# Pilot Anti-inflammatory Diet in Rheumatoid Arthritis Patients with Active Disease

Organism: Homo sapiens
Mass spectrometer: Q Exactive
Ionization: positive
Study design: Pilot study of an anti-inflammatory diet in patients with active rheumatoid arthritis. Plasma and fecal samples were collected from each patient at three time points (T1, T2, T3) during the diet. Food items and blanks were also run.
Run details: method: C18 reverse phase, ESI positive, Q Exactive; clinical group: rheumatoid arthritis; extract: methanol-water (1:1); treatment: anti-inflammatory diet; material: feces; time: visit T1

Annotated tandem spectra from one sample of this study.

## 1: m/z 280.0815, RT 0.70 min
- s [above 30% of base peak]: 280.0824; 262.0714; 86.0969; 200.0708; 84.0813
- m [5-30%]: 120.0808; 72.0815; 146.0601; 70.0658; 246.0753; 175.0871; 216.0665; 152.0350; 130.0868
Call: Ion C13H14NO6+, likely [M+H]+ of C13H13NO6; structure open.
Annotated peaks: m/z 70.0658 C4H8N+; m/z 84.0813 C5H10N+; m/z 120.0808 C8H10N+; m/z 146.0601 C9H8NO+; m/z 152.0350 C7H6NO3+; m/z 200.0708 C12H10NO2+; m/z 216.0665 C12H10NO3+; m/z 262.0714 C13H12NO5+; m/z 280.0824 C13H14NO6+ (precursor)

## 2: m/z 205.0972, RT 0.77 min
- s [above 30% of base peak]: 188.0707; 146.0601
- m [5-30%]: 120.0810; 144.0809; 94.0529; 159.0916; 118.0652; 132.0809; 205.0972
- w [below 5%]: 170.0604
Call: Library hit: Tryptophan; C11H12N2O2; [M+H]+; O=C(O)C(N)Cc1c[nH]c2ccccc12. Alternative with the same formula: O=C(O)CNCc1c[nH]c2ccccc12.
Annotated peaks: m/z 118.0652 C8H8N+; m/z 132.0809 C9H10N+; m/z 144.0809 C10H10N+; m/z 146.0601 C9H8NO+; m/z 159.0916 C10H11N2+; m/z 170.0604 C11H8NO+; m/z 188.0707 C11H10NO2+; m/z 205.0972 C11H13N2O2+ (precursor)

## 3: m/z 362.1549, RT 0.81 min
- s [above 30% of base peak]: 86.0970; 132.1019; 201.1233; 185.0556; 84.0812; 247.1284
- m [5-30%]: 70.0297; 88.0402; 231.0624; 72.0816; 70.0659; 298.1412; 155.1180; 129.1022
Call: Ion C14H24N3O8+, likely [M+H]+ of C14H23N3O8; structure open.
Structure candidates for C14H23N3O8 [M+H]+, most likely first: 0.12 Asp-Asp-Ile, CCC(C)C(NC(=O)C(CC(=O)O)NC(=O)C(N)CC(=O)O)C(=O)O; 0.11 Asp-Asp-Leu, CC(C)CC(NC(=O)C(CC(=O)O)NC(=O)C(N)CC(=O)O)C(=O)O; 0.77 not listed
Annotated peaks: m/z 70.0297 C3H4NO+; m/z 70.0659 C4H8N+; m/z 72.0816 C4H10N+; m/z 84.0812 C5H10N+; m/z 86.0970 C5H12N+; m/z 88.0402 C3H6NO2+; m/z 129.1022 C6H13N2O+; m/z 132.1019 C6H14NO2+; m/z 155.1180 C8H15N2O+; m/z 185.0556 C7H9N2O4+; m/z 201.1233 C9H17N2O3+; m/z 231.0624 C8H11N2O6+; m/z 247.1284 C10H19N2O5+; m/z 298.1412 C13H20N3O5+

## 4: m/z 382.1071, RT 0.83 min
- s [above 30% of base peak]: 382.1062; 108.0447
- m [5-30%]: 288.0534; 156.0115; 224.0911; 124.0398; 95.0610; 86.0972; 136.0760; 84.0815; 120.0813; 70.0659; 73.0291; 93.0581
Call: Ion C16H20N3O6S+, likely [M+H]+ of C16H19N3O6S; structure open. Likely class: Benzene and substituted derivatives.
Structure candidates for C16H19N3O6S [M+H]+, most likely first: 0.22 O=S(=O)(Nc1ccccn1)c1ccc(NC2OCC(O)C(O)C2O)cc1 (in silico); 0.05 O=S(=O)(Nc1ccccn1)c1ccc(N=CC(O)C(O)C(O)CO)cc1; 0.73 not listed
Annotated peaks: m/z 70.0659 C4H8N+; m/z 73.0291 C3H5O2+; m/z 84.0815 C5H10N+; m/z 86.0972 C5H12N+; m/z 93.0581 C6H7N+•; m/z 95.0610 C5H7N2+; m/z 108.0447 C6H6NO+; m/z 120.0813 C8H10N+; m/z 124.0398 C6H6NO2+; m/z 136.0760 C8H10NO+; m/z 156.0115 C6H6NO2S+; m/z 224.0911 C11H14NO4+; m/z 288.0534 C11H14NO6S+; m/z 382.1062 C16H20N3O6S+ (precursor)

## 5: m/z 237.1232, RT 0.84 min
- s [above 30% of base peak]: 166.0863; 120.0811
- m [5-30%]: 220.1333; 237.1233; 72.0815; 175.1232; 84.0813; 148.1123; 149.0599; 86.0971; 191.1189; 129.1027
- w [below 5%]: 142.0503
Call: Ion C12H17N2O3+, likely [M+H]+ of C12H16N2O3; structure open. Likely class: Carboxylic acids and derivatives.
Structure candidates for C12H16N2O3 [M+H]+, most likely first: 0.26 Ala-phe, CC(N)C(=O)NC(Cc1ccccc1)C(=O)O; 0.05 beta-Ala-Phe, NCCC(=O)NC(Cc1ccccc1)C(=O)O; 0.03 2-[[2-(methylamino)acetyl]amino]-3-phenylpropanoic acid, CNCC(=O)NC(Cc1ccccc1)C(=O)O (in silico); 0.66 not listed
Annotated peaks: m/z 72.0815 C4H10N+; m/z 84.0813 C5H10N+; m/z 86.0971 C5H12N+; m/z 120.0811 C8H10N+; m/z 129.1027 C6H13N2O+; m/z 142.0503 C6H8NO3+; m/z 148.1123 C10H14N+; m/z 149.0599 C9H9O2+; m/z 166.0863 C9H12NO2+; m/z 175.1232 C11H15N2+; m/z 191.1189 C11H15N2O+; m/z 237.1233 C12H17N2O3+ (precursor)

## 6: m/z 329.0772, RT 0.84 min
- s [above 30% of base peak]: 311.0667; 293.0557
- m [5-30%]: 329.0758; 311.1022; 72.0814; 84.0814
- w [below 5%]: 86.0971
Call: Ion C16H13N2O6+, likely [M+H]+ of C16H12N2O6; structure open.
Structure candidates for C16H12N2O6 [M+H]+, most likely first: 0.21 Actinocin, Cc1c2oc3c(C)ccc(C(=O)O)c3nc-2c(C(=O)O)c(N)c1=O; 0.11 O=C(O)c1cc(N=CC=Nc2ccc(O)c(C(=O)O)c2)ccc1O; 0.07 O=C(O)c1cccc(N=CC=Nc2cccc(C(=O)O)c2O)c1O; 0.06 O=C(O)c1cc(C=NN=Cc2ccc(O)c(C(=O)O)c2)ccc1O; 0.55 not listed
Annotated peaks: m/z 293.0557 C16H9N2O4+; m/z 311.0667 C16H11N2O5+; m/z 329.0758 C16H13N2O6+ (precursor)

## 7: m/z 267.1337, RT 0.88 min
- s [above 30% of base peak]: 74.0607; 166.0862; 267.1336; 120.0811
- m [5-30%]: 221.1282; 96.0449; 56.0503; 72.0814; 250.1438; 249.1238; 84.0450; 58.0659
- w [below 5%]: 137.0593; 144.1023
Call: H-Thr-Phe-OH, C13H18N2O4, [M+H]+, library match (level 2). SMILES CC(O)C(N)C(=O)NC(Cc1ccccc1)C(=O)O.
Annotated peaks: m/z 56.0503 C3H6N+; m/z 58.0659 C3H8N+; m/z 72.0814 C4H10N+; m/z 74.0607 C3H8NO+; m/z 84.0450 C4H6NO+; m/z 96.0449 C5H6NO+; m/z 120.0811 C8H10N+ phenylalanine immonium; m/z 137.0593 C8H9O2+; m/z 166.0862 C9H12NO2+ (piece *NC(Cc1ccccc1)C(=O)O); m/z 221.1282 C12H17N2O2+; m/z 249.1238 C13H17N2O3+; m/z 267.1336 C13H19N2O4+ (precursor)

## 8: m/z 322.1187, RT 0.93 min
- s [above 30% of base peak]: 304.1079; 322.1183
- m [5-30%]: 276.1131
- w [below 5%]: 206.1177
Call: Ion C18H16N3O3+, likely [M+H]+ of C18H15N3O3; structure open.
Structure candidates for C18H15N3O3 [M+H]+, most likely first: 0.50 Brevianamide M, O=C1NC(O)c2nc3ccccc3c(=O)n2C1Cc1ccccc1; 0.05 O=C1C2=C(C3=NCCc4c[nH]c1c43)C1(C=CC(=O)C3OC31)CCN2 (in silico); 0.45 not listed
Annotated peaks: m/z 276.1131 C17H14N3O+; m/z 304.1079 C18H14N3O2+; m/z 322.1183 C18H16N3O3+ (precursor)
